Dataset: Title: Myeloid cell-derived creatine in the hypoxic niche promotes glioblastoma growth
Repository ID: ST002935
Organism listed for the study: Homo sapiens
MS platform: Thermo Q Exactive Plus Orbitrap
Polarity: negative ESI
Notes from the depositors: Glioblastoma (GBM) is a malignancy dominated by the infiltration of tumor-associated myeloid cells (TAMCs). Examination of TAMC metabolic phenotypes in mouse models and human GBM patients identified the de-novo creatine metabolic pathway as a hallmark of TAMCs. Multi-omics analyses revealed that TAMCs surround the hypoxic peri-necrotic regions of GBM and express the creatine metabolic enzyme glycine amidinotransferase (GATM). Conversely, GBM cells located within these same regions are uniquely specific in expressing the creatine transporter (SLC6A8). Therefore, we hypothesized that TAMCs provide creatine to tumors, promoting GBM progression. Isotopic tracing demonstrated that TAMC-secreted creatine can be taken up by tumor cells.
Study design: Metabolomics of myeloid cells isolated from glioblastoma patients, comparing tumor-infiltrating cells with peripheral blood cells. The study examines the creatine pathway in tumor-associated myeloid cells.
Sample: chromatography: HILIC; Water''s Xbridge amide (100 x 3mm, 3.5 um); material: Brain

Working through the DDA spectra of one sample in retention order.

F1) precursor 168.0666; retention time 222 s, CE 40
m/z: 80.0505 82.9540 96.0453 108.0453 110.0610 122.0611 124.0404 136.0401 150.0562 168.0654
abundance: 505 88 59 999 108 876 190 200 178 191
annotation: [C5H6N- loss of C3H4O3] - [C5H6NO- loss of C3H4O2] [C6H6NO- loss of C2H4O2] [C6H8NO- loss of C2H2O2] [C7H8NO- loss of CH2O2] [C6H6NO2- loss of C2H4O] [C7H6NO2- loss of CH4O] [C8H8NO2- loss of H2O] [C8H10NO3- (precursor)]
-> Ion formula C8H10NO3-; adduct and structure open. Class: Organooxygen compounds. Estimated probability 1.00.

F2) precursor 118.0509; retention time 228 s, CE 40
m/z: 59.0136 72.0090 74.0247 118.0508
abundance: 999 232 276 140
annotation: [C2H3O2- loss of C2H5NO] [C2H2NO2- loss of C2H6O] [C2H4NO2- loss of C2H4O] [C4H8NO3- (precursor)]
-> Ion C4H8NO3-, likely [M-H]- of C4H9NO3; structure open. Estimated probability 0.95.
Structure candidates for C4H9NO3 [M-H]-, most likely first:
- threonine, CC(O)C(N)C(=O)O 0.44
- N-hydroxy-N-(2-hydroxyethyl)acetamide, CC(=O)N(O)CCO 0.09
- .gamma.-Amino-.beta.-hydroxybutyric acid, NCC(O)CC(=O)O 0.08
- N-ethoxy-N-hydroxyacetamide, CCON(O)C(C)=O 0.08
- N-hydroxy-N-(1-hydroxyethyl)acetamide, CC(=O)N(O)C(C)O 0.05
- something else 0.26

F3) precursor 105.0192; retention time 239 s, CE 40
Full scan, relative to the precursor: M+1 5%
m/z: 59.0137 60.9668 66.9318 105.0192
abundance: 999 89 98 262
annotation: [C2H3O2- loss of CH2O2] - - [C3H5O4- (precursor)]
-> Ion formula C3H5O4-; adduct and structure open. Estimated probability 1.00.

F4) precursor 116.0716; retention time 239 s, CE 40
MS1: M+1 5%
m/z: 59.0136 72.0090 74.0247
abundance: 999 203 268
annotation: [C2H3O2- loss of C3H7N] [C2H2NO2- loss of C3H8] [C2H4NO2- loss of C3H6]
-> Ion formula C5H10NO2-; adduct and structure open. Class: Carboxylic acids and derivatives. Estimated probability 1.00.

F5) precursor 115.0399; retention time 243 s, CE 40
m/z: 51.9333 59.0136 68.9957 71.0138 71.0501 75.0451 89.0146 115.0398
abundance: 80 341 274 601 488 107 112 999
annotation: - [C2H3O2- loss of C3H4O] - [C3H3O2- loss of C2H4O] [C4H7O- loss of CO2] - - [C5H7O3- (precursor)]
-> Ion formula C5H7O3-; adduct and structure open. Estimated probability 1.00.

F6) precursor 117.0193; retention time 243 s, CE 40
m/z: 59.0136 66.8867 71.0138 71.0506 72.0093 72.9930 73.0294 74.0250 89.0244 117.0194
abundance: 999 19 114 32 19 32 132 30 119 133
annotation: [C2H3O2- loss of C2H2O2] - [C3H3O2- loss of CH2O2] - - - [C3H5O2- loss of CO2] - [C3H5O3- loss of CO] [C4H5O4- (precursor)]
-> Ion formula C4H5O4-; adduct and structure open. Estimated probability 1.00.

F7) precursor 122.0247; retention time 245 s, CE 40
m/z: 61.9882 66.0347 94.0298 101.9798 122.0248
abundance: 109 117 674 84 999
annotation: - [C4H4N- loss of C2O2] [C5H4NO- loss of CO] - [C6H4NO2- (precursor)]
-> Ion formula C6H4NO2-; adduct and structure open. Estimated probability 1.00.

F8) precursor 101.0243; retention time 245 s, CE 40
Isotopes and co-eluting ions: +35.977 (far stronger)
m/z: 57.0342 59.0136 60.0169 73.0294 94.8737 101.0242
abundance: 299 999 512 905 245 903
annotation: [C3H5O- loss of CO2] [C2H3O2- loss of C2H2O] - [C3H5O2- loss of CO] - [C4H5O3- (precursor)]
-> Ion formula C4H5O3-; adduct and structure open. Estimated probability 1.00.

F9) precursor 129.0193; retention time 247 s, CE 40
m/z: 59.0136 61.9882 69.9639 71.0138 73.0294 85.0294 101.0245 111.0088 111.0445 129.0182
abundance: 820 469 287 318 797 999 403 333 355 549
annotation: [C2H3O2- loss of C3H2O2] - - [C3H3O2- loss of C2H2O2] [C3H5O2- loss of C2O2] [C4H5O2- loss of CO2] [C4H5O3- loss of CO] [C5H3O3- loss of H2O] - [C5H5O4- (precursor)]
-> Ion formula C5H5O4-; adduct and structure open. Estimated probability 1.00.

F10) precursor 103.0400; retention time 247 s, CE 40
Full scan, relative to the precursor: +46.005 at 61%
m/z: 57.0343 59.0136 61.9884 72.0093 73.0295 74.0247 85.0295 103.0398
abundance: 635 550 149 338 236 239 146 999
annotation: [C3H5O- loss of CH2O2] [C2H3O2- loss of C2H4O] - - [C3H5O2- loss of CH2O] - [C4H5O2- loss of H2O] [C4H7O3- (precursor)]
-> Ion formula C4H7O3-; adduct and structure open. Estimated probability 1.00.

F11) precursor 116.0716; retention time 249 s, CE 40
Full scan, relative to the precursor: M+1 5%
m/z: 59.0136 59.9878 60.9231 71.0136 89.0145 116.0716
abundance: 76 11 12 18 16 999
annotation: [C2H3O2- loss of C3H7N] - - [C3H3O2- loss of C2H7N] - [C5H10NO2- (precursor)]
-> Ion formula C5H10NO2-; adduct and structure open. Estimated probability 1.00.

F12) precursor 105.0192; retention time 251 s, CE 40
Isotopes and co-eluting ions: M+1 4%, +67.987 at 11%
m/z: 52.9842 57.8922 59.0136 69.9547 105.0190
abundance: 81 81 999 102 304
annotation: - - [C2H3O2- loss of CH2O2] - [C3H5O4- (precursor)]
-> Ion formula C3H5O4-; adduct and structure open. Estimated probability 1.00.

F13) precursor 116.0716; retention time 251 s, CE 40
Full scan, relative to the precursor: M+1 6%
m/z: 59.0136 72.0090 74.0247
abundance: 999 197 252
annotation: [C2H3O2- loss of C3H7N] [C2H2NO2- loss of C3H8] [C2H4NO2- loss of C3H6]
-> Ion formula C5H10NO2-; adduct and structure open. Estimated probability 1.00.

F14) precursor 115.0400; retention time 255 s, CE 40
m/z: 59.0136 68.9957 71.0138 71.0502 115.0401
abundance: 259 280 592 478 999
annotation: [C2H3O2- loss of C3H4O] - [C3H3O2- loss of C2H4O] [C4H7O- loss of CO2] [C5H7O3- (precursor)]
-> Ion formula C5H7O3-; adduct and structure open. Estimated probability 1.00.

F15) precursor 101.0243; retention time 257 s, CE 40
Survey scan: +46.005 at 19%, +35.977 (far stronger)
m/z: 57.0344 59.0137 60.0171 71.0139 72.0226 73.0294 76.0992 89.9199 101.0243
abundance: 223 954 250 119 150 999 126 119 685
annotation: [C3H5O- loss of CO2] [C2H3O2- loss of C2H2O] - [C3H3O2- loss of CH2O] - [C3H5O2- loss of CO] - - [C4H5O3- (precursor)]
-> Ion formula C4H5O3-; adduct and structure open. Estimated probability 1.00.

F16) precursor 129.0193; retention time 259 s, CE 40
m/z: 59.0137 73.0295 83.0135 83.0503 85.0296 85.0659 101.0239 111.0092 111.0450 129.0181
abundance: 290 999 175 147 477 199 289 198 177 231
annotation: [C2H3O2- loss of C3H2O2] [C3H5O2- loss of C2O2] [C4H3O2- loss of CH2O2] - [C4H5O2- loss of CO2] - [C4H5O3- loss of CO] [C5H3O3- loss of H2O] - [C5H5O4- (precursor)]
-> Ion formula C5H5O4-; adduct and structure open. Estimated probability 1.00.

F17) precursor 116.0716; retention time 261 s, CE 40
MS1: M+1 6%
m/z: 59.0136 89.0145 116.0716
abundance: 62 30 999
annotation: [C2H3O2- loss of C3H7N] - [C5H10NO2- (precursor)]
-> Ion formula C5H10NO2-; adduct and structure open. Class: Carboxylic acids and derivatives. Estimated probability 1.00.

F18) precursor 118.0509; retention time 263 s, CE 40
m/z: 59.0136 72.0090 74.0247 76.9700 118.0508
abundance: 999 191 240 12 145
annotation: [C2H3O2- loss of C2H5NO] [C2H2NO2- loss of C2H6O] [C2H4NO2- loss of C2H4O] - [C4H8NO3- (precursor)]
-> Ion C4H8NO3-, likely [M-H]- of C4H9NO3; structure open. Class: Carboxylic acids and derivatives. Estimated probability 0.95.
Structure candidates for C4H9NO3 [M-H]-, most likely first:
- threonine, CC(O)C(N)C(=O)O 0.44
- N-hydroxy-N-(2-hydroxyethyl)acetamide, CC(=O)N(O)CCO 0.09
- .gamma.-Amino-.beta.-hydroxybutyric acid, NCC(O)CC(=O)O 0.08
- N-ethoxy-N-hydroxyacetamide, CCON(O)C(C)=O 0.08
- N-hydroxy-N-(1-hydroxyethyl)acetamide, CC(=O)N(O)C(C)O 0.05
- something else 0.26

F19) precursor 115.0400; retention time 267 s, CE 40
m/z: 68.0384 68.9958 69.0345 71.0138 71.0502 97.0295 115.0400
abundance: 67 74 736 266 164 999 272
annotation: - - [C4H5O- loss of CH2O2] [C3H3O2- loss of C2H4O] [C4H7O- loss of CO2] [C5H5O2- loss of H2O] [C5H7O3- (precursor)]
-> Ion formula C5H7O3-; adduct and structure open. Estimated probability 1.00.

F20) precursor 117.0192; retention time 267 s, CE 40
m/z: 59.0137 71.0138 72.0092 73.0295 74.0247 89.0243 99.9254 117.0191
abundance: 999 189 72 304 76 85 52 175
annotation: [C2H3O2- loss of C2H2O2] [C3H3O2- loss of CH2O2] - [C3H5O2- loss of CO2] - [C3H5O3- loss of CO] - [C4H5O4- (precursor)]
-> Ion formula C4H5O4-; adduct and structure open. Estimated probability 1.00.

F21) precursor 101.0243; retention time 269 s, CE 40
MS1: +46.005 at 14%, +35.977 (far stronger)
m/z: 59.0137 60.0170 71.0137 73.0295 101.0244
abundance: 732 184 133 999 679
annotation: [C2H3O2- loss of C2H2O] - [C3H3O2- loss of CH2O] [C3H5O2- loss of CO] [C4H5O3- (precursor)]
-> Ion formula C4H5O3-; adduct and structure open. Estimated probability 1.00.

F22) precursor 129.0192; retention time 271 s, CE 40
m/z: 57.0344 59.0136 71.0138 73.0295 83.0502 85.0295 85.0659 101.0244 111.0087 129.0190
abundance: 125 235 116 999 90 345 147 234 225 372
annotation: [C3H5O- loss of C2O3] [C2H3O2- loss of C3H2O2] [C3H3O2- loss of C2H2O2] [C3H5O2- loss of C2O2] - [C4H5O2- loss of CO2] - [C4H5O3- loss of CO] [C5H3O3- loss of H2O] [C5H5O4- (precursor)]
-> Ion formula C5H5O4-; adduct and structure open. Estimated probability 1.00.

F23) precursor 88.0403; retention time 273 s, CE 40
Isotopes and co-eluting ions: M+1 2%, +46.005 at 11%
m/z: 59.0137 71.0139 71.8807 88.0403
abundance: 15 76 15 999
annotation: [C2H3O2- loss of CH3N] [C3H3O2- loss of NH3] - [C3H6NO2- (precursor)]
-> Ion formula C3H6NO2-; adduct and structure open. Estimated probability 0.99.
Structure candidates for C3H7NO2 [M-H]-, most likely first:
- Alanine, CC(N)C(=O)O 0.07
- 1-aminoprop-2-ene-1,2-diol, C=C(O)C(N)O 0.04
- Ethyl carbamate, CCOC(N)=O 0.03
- beta-Alanine, NCCC(=O)O 0.03
- something else 0.83

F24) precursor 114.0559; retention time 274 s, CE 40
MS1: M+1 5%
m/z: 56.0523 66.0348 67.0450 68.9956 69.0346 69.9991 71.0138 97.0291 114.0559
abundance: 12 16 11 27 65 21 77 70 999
annotation: - [C4H4N- loss of CH4O2] - - [C4H5O- loss of CH3NO] - [C3H3O2- loss of C2H5N] [C5H5O2- loss of NH3] [C5H8NO2- (precursor)]
-> Ion C5H8NO2-, likely [M-H]- of C5H9NO2; structure open. Class: Carboxylic acids and derivatives. Estimated probability 1.00.
Structure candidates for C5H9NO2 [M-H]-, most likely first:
- Allylglycine, C=CCC(N)C(=O)O 0.22
- 3-aminocyclobutane-1-carboxylic acid, NC1CC(C(=O)O)C1 0.10
- 2-aminocyclobutane-1-carboxylic acid, NC1CCC1C(=O)O 0.07
- something else 0.61

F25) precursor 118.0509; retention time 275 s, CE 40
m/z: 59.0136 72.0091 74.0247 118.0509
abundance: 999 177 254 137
annotation: [C2H3O2- loss of C2H5NO] [C2H2NO2- loss of C2H6O] [C2H4NO2- loss of C2H4O] [C4H8NO3- (precursor)]
-> Ion C4H8NO3-, likely [M-H]- of C4H9NO3; structure open. Class: Carboxylic acids and derivatives. Estimated probability 0.95.
Structure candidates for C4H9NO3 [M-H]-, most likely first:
- threonine, CC(O)C(N)C(=O)O 0.44
- N-hydroxy-N-(2-hydroxyethyl)acetamide, CC(=O)N(O)CCO 0.09
- .gamma.-Amino-.beta.-hydroxybutyric acid, NCC(O)CC(=O)O 0.08
- N-ethoxy-N-hydroxyacetamide, CCON(O)C(C)=O 0.08
- N-hydroxy-N-(1-hydroxyethyl)acetamide, CC(=O)N(O)C(C)O 0.05
- something else 0.26

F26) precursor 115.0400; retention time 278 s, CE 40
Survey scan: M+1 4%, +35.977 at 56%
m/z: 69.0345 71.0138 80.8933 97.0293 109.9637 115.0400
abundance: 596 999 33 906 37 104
annotation: [C4H5O- loss of CH2O2] [C3H3O2- loss of C2H4O] - [C5H5O2- loss of H2O] - [C5H7O3- (precursor)]
-> Ion formula C5H7O3-; adduct and structure open. Estimated probability 1.00.

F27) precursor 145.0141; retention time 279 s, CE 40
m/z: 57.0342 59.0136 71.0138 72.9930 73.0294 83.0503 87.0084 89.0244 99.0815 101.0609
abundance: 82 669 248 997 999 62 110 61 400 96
annotation: [C3H5O- loss of C2O4] [C2H3O2- loss of C3H2O3] [C3H3O2- loss of C2H2O3] [C2HO3- loss of C3H4O2] [C3H5O2- loss of C2O3] - [C3H3O3- loss of C2H2O2] [C3H5O3- loss of C2O2] - -
-> Ion formula C5H5O5-; adduct and structure open. Estimated probability 1.00.

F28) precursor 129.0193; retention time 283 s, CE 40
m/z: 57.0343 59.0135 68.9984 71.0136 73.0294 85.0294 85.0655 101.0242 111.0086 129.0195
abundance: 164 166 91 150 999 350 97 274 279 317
annotation: [C3H5O- loss of C2O3] [C2H3O2- loss of C3H2O2] [C3HO2- loss of C2H4O2] [C3H3O2- loss of C2H2O2] [C3H5O2- loss of C2O2] [C4H5O2- loss of CO2] - [C4H5O3- loss of CO] [C5H3O3- loss of H2O] [C5H5O4- (precursor)]
-> Ion formula C5H5O4-; adduct and structure open. Estimated probability 1.00.

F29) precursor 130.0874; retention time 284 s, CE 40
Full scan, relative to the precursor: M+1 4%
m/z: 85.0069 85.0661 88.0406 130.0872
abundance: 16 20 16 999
annotation: - [C5H9O- loss of CH3NO] [C3H6NO2- loss of C3H6] [C6H12NO2- (precursor)]
-> Ion formula C6H12NO2-; adduct and structure open. Estimated probability 0.98.

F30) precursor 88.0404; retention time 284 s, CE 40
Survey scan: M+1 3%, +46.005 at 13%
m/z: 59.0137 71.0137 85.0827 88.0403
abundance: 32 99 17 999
annotation: [C2H3O2- loss of CH3N] [C3H3O2- loss of NH3] - [C3H6NO2- (precursor)]
-> Ion C3H6NO2-, likely [M-H]- of C3H7NO2; structure open. Estimated probability 0.96.
Structure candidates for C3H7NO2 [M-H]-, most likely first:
- Alanine, CC(N)C(=O)O 0.16
- beta-Alanine, NCCC(=O)O 0.13
- something else 0.71

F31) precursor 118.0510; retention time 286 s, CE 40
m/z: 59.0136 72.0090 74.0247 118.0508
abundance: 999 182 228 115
annotation: [C2H3O2- loss of C2H5NO] [C2H2NO2- loss of C2H6O] [C2H4NO2- loss of C2H4O] [C4H8NO3- (precursor)]
-> Ion C4H8NO3-, likely [M-H]- of C4H9NO3; structure open. Class: Carboxylic acids and derivatives. Estimated probability 0.95.
Structure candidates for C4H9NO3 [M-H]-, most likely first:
- threonine, CC(O)C(N)C(=O)O 0.44
- N-hydroxy-N-(2-hydroxyethyl)acetamide, CC(=O)N(O)CCO 0.09
- .gamma.-Amino-.beta.-hydroxybutyric acid, NCC(O)CC(=O)O 0.08
- N-ethoxy-N-hydroxyacetamide, CCON(O)C(C)=O 0.08
- N-hydroxy-N-(1-hydroxyethyl)acetamide, CC(=O)N(O)C(C)O 0.05
- something else 0.26

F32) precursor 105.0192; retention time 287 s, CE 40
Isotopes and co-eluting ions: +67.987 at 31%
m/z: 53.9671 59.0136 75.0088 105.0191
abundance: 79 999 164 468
annotation: - [C2H3O2- loss of CH2O2] [C2H3O3- loss of CH2O] [C3H5O4- (precursor)]
-> Ion formula C3H5O4-; adduct and structure open. Estimated probability 1.00.

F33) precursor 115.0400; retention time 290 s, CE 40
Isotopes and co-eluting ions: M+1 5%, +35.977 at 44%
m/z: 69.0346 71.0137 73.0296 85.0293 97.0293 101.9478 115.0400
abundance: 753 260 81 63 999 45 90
annotation: [C4H5O- loss of CH2O2] [C3H3O2- loss of C2H4O] [C3H5O2- loss of C2H2O] [C4H5O2- loss of CH2O] [C5H5O2- loss of H2O] - [C5H7O3- (precursor)]
-> Ion formula C5H7O3-; adduct and structure open. Estimated probability 1.00.

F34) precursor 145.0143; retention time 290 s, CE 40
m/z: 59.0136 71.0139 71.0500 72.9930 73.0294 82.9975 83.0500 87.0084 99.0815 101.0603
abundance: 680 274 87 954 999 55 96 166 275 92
annotation: [C2H3O2- loss of C3H2O3] [C3H3O2- loss of C2H2O3] - [C2HO3- loss of C3H4O2] [C3H5O2- loss of C2O3] - - [C3H3O3- loss of C2H2O2] - -
-> Ion formula C5H5O5-; adduct and structure open. Estimated probability 1.00.

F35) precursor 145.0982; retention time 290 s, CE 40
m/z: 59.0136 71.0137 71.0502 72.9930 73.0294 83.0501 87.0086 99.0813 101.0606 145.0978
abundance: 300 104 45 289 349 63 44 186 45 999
annotation: [C2H3O2- loss of C4H10N2] [C3H3O2- loss of C3H10N2] [C4H7O- loss of C2H6N2O] - [C3H5O2- loss of C3H8N2] [C5H7O- loss of CH6N2O] - - [C5H9O2- loss of CH4N2] [C6H13N2O2- (precursor)]
-> Ion formula C6H13N2O2-; adduct and structure open. Estimated probability 0.98.

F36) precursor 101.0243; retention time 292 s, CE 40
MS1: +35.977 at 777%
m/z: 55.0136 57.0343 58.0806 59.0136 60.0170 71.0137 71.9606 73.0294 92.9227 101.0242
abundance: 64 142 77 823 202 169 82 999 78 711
annotation: - [C3H5O- loss of CO2] - [C2H3O2- loss of C2H2O] - [C3H3O2- loss of CH2O] - [C3H5O2- loss of CO] - [C4H5O3- (precursor)]
-> Ion formula C4H5O3-; adduct and structure open. Estimated probability 1.00.

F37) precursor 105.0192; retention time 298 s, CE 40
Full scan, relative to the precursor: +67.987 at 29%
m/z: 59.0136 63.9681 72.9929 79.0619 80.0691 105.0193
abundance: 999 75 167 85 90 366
annotation: [C2H3O2- loss of CH2O2] - [C2HO3- loss of CH4O] - - [C3H5O4- (precursor)]
-> Ion formula C3H5O4-; adduct and structure open. Class: Organooxygen compounds. Estimated probability 1.00.

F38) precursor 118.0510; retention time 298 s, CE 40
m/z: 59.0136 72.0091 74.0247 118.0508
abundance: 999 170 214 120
annotation: [C2H3O2- loss of C2H5NO] [C2H2NO2- loss of C2H6O] [C2H4NO2- loss of C2H4O] [C4H8NO3- (precursor)]
-> Ion C4H8NO3-, likely [M-H]- of C4H9NO3; structure open. Class: Carboxylic acids and derivatives. Estimated probability 0.95.
Structure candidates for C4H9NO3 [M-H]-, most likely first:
- threonine, CC(O)C(N)C(=O)O 0.44
- N-hydroxy-N-(2-hydroxyethyl)acetamide, CC(=O)N(O)CCO 0.09
- .gamma.-Amino-.beta.-hydroxybutyric acid, NCC(O)CC(=O)O 0.08
- N-ethoxy-N-hydroxyacetamide, CCON(O)C(C)=O 0.08
- N-hydroxy-N-(1-hydroxyethyl)acetamide, CC(=O)N(O)C(C)O 0.05
- something else 0.26
